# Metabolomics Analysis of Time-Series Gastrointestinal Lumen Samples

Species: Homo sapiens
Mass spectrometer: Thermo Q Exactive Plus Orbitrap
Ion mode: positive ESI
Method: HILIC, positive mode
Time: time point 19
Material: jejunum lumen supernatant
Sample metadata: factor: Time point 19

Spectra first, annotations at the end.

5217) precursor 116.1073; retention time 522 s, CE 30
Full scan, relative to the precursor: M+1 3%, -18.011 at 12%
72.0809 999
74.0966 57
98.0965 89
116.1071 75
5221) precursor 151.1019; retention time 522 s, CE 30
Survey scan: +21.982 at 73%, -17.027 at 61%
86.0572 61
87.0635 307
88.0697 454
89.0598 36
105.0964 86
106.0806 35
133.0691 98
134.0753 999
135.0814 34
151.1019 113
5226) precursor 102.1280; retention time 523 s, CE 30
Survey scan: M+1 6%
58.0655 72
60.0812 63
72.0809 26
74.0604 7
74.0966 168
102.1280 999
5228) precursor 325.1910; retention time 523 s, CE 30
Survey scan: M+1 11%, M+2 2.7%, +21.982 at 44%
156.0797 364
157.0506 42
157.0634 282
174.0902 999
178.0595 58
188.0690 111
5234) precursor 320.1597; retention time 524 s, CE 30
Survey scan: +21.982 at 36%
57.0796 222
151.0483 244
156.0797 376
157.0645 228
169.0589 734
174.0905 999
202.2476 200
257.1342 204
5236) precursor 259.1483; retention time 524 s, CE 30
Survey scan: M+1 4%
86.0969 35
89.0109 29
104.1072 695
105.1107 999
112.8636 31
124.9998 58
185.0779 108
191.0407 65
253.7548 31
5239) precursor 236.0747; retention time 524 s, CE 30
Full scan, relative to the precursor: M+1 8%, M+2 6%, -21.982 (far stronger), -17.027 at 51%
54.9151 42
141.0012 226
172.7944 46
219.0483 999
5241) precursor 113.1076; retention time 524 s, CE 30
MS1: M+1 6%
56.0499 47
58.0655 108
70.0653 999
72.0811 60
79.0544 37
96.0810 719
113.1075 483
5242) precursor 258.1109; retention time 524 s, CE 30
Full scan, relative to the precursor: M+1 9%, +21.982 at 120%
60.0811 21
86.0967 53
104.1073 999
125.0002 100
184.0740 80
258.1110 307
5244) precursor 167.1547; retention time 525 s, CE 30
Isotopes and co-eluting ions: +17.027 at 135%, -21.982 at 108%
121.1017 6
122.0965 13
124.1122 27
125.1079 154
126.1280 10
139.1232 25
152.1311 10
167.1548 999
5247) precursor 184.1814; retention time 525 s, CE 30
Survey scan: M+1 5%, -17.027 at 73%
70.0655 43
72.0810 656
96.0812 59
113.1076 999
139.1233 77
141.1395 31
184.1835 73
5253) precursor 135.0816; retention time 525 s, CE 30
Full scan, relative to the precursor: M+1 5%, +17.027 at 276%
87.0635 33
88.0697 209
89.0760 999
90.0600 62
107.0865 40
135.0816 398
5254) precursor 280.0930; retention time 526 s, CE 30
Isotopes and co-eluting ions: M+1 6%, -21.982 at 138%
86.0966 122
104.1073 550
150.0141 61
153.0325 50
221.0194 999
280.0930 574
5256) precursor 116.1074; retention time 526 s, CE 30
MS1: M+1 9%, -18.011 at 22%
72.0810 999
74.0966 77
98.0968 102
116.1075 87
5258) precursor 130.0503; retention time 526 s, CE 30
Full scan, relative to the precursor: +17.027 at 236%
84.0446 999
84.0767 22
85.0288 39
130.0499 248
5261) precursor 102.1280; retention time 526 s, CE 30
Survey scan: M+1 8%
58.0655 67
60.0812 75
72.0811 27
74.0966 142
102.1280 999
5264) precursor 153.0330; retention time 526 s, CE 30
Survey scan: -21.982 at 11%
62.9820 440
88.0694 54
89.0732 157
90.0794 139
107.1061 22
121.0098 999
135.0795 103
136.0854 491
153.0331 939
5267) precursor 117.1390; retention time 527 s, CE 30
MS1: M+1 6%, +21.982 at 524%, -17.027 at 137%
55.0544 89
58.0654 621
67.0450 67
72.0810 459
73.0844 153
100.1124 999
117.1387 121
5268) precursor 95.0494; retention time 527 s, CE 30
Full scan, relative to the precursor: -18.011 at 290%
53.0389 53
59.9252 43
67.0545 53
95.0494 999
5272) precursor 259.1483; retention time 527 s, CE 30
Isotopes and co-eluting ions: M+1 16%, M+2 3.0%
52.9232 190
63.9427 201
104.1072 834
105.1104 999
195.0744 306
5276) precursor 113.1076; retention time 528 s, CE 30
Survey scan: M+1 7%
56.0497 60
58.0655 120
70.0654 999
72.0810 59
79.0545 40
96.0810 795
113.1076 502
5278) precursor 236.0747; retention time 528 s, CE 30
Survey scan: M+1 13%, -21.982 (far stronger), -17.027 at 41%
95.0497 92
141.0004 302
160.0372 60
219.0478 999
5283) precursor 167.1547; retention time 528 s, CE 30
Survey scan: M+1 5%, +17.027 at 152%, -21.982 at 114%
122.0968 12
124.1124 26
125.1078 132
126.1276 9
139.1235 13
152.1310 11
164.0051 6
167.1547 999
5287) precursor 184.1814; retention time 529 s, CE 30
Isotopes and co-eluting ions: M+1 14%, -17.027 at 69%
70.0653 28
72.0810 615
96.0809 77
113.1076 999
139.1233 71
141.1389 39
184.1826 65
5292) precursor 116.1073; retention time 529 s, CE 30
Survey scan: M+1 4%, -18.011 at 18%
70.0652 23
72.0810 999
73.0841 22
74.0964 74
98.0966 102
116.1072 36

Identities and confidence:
5217 (116.1073): The ion is C6H14NO+.
Assigned peaks: 72.0809 C4H10N+ (loss of C2H4O); 74.0966 C4H12N+ (loss of C2H2O); 98.0965 C6H12N+ (loss of H2O); 116.1071 C6H14NO+ precursor
5221 (151.1019): Unknown.
5226 (102.1280): The ion is C6H16N+. Class: Organonitrogen compounds. (p = 1.00).
Assigned peaks: 58.0655 C3H8N+ (loss of C3H8); 60.0812 C3H10N+ (loss of C3H6); 72.0809 C4H10N+ (loss of C2H6); 74.0966 C4H12N+ (loss of C2H4); 102.1280 C6H16N+ precursor
5228 (325.1910): Unknown.
5234 (320.1597): No annotation.
5236 (259.1483): No annotation.
5239 (236.0747): The ion is C12H14NO2S+. (p = 0.92).
Assigned peaks: 141.0012 C6H5O2S+ (loss of C6H9N); 219.0483 C12H11O2S+ (loss of NH3)
5241 (113.1076): The ion is C6H13N2+.
Assigned peaks: 56.0499 C3H6N+ (loss of C3H7N); 58.0655 C3H8N+ (loss of C3H5N); 70.0653 C4H8N+ (loss of C2H5N); 72.0811 C4H10N+ (loss of C2H3N); 96.0810 C6H10N+ (loss of NH3); 113.1075 C6H13N2+ precursor
5242 (258.1109): [M]+ of Glycero-3-phosphocholine (C8H21NO6P); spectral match. C[N+](C)(C)CCOP(=O)(O)OCC(O)CO. (Lipids and lipid-like molecules > Glycerophospholipids).
Assigned peaks: 60.0811 C3H10N+ (loss of C5H11O6P); 86.0967 C5H12N+ (loss of C3H9O6P); 104.1073 C5H14NO+ (loss of C3H7O5P); 125.0002 C2H6O4P+ (loss of C6H15NO2); 184.0740 C5H15NO4P+ (loss of C3H6O2); 258.1110 C8H21NO6P+ precursor
5244 (167.1547): The ion is C10H19N2+. (p = 1.00).
Assigned peaks: 122.0965 C8H12N+ (loss of C2H7N); 124.1122 C8H14N+ (loss of C2H5N); 125.1079 C7H13N2+ (loss of C3H6); 126.1280 C8H16N+ (loss of C2H3N); 139.1232 C8H15N2+ (loss of C2H4); 167.1548 C10H19N2+ precursor
5247 (184.1814): The ion is C10H22N3+.
Assigned peaks: 70.0655 C4H8N+ (loss of C6H14N2); 72.0810 C4H10N+ (loss of C6H12N2); 96.0812 C6H10N+ (loss of C4H12N2); 113.1076 C6H13N2+ (loss of C4H9N); 139.1233 C8H15N2+ (loss of C2H7N)
5253 (135.0816): Not annotated.
5254 (280.0930): Glycero-3-phosphocholine, C[N+](C)(C)CCOP(=O)([O-])OCC(O)CO; C8H20NO6P, [M+Na]+. No standard was run. Class: Glycerophospholipids.
Assigned peaks: 86.0966 C5H12N+ (loss of C3H8NaO6P); 104.1073 C5H14NO+ choline; 153.0325 C4H10O4P+ (loss of C4H10NNaO2); 221.0194 C5H11NaO6P+ (loss of C3H9N); 280.0930 C8H20NNaO6P+ precursor
Structure candidates for C8H20NO6P [M+Na]+, most likely first: Glycero-3-phosphocholine, C[N+](C)(C)CCOP(=O)([O-])OCC(O)CO 98%; other 2%
5256 (116.1074): The ion is C6H14NO+.
Assigned peaks: 72.0810 C4H10N+ (loss of C2H4O); 74.0966 C4H12N+ (loss of C2H2O); 98.0968 C6H12N+ (loss of H2O); 116.1075 C6H14NO+ precursor
5258 (130.0503): The ion is C5H8NO3+. May be an in-source fragment.
Assigned peaks: 84.0446 C4H6NO+ (loss of CH2O2); 130.0499 C5H8NO3+ precursor
5261 (102.1280): The ion is C6H16N+. (p = 1.00).
Assigned peaks: 58.0655 C3H8N+ (loss of C3H8); 60.0812 C3H10N+ (loss of C3H6); 72.0811 C4H10N+ (loss of C2H6); 74.0966 C4H12N+ (loss of C2H4); 102.1280 C6H16N+ precursor
5264 (153.0330): Unknown.
5267 (117.1390): C6H17N2+; most likely C6H16N2 as [M+H]+. No structure assigned. Class: Organonitrogen compounds.
Assigned peaks: 55.0544 C4H7+ (loss of C2H10N2); 58.0654 C3H8N+ (loss of C3H9N); 72.0810 C4H10N+ (loss of C2H7N); 100.1124 C6H14N+ (loss of NH3); 117.1387 C6H17N2+ precursor
5268 (95.0494): The ion is C6H7O+. (p = 0.97).
Assigned peaks: 53.0389 C4H5+ (loss of C2H2O); 67.0545 C5H7+ (loss of CO); 95.0494 C6H7O+ precursor
Structure candidates, most likely first: 2-ethynylbut-3-enal, C#CC(C=C)C=O as [M+H]+ 35%; 3-methylpenta-1,2,4-trien-1-one, C=CC(C)=C=C=O as [M+H]+ 8%; 5-Methylfurfuryl alcohol, Cc1ccc(CO)o1 as [M+H-H2O]+ 5%; 2-propa-1,2-dienylcyclopropan-1-one, C=C=CC1CC1=O as [M+H]+ 5%; other 47%
5272 (259.1483): No annotation.
5276 (113.1076): The ion is C6H13N2+.
Assigned peaks: 56.0497 C3H6N+ (loss of C3H7N); 58.0655 C3H8N+ (loss of C3H5N); 70.0654 C4H8N+ (loss of C2H5N); 72.0810 C4H10N+ (loss of C2H3N); 96.0810 C6H10N+ (loss of NH3); 113.1076 C6H13N2+ precursor
5278 (236.0747): Diphenylsulfone, O=S(=O)(c1ccccc1)c1ccccc1; C12H10O2S, [M+NH4]+. No standard was run. (p = 0.95).
Assigned peaks: 95.0497 C6H7O+ (loss of C6H7NOS); 141.0004 C6H5O2S+ (loss of C6H9N); 219.0478 C12H11O2S+ (loss of NH3)
Structure candidates for C12H10O2S [M+NH4]+, most likely first: Diphenylsulfone, O=S(=O)(c1ccccc1)c1ccccc1 95%; other 5%
5283 (167.1547): The ion is C10H19N2+.
Assigned peaks: 122.0968 C8H12N+ (loss of C2H7N); 124.1124 C8H14N+ (loss of C2H5N); 125.1078 C7H13N2+ (loss of C3H6); 126.1276 C8H16N+ (loss of C2H3N); 139.1235 C8H15N2+ (loss of C2H4); 167.1547 C10H19N2+ precursor
5287 (184.1814): The ion is C10H22N3+.
Assigned peaks: 72.0810 C4H10N+ (loss of C6H12N2); 96.0809 C6H10N+ (loss of C4H12N2); 113.1076 C6H13N2+ (loss of C4H9N); 139.1233 C8H15N2+ (loss of C2H7N); 184.1826 C10H22N3+ precursor
5292 (116.1073): The ion is C6H14NO+. (p = 1.00).
Assigned peaks: 72.0810 C4H10N+ (loss of C2H4O); 74.0964 C4H12N+ (loss of C2H2O); 98.0966 C6H12N+ (loss of H2O); 116.1072 C6H14NO+ precursor
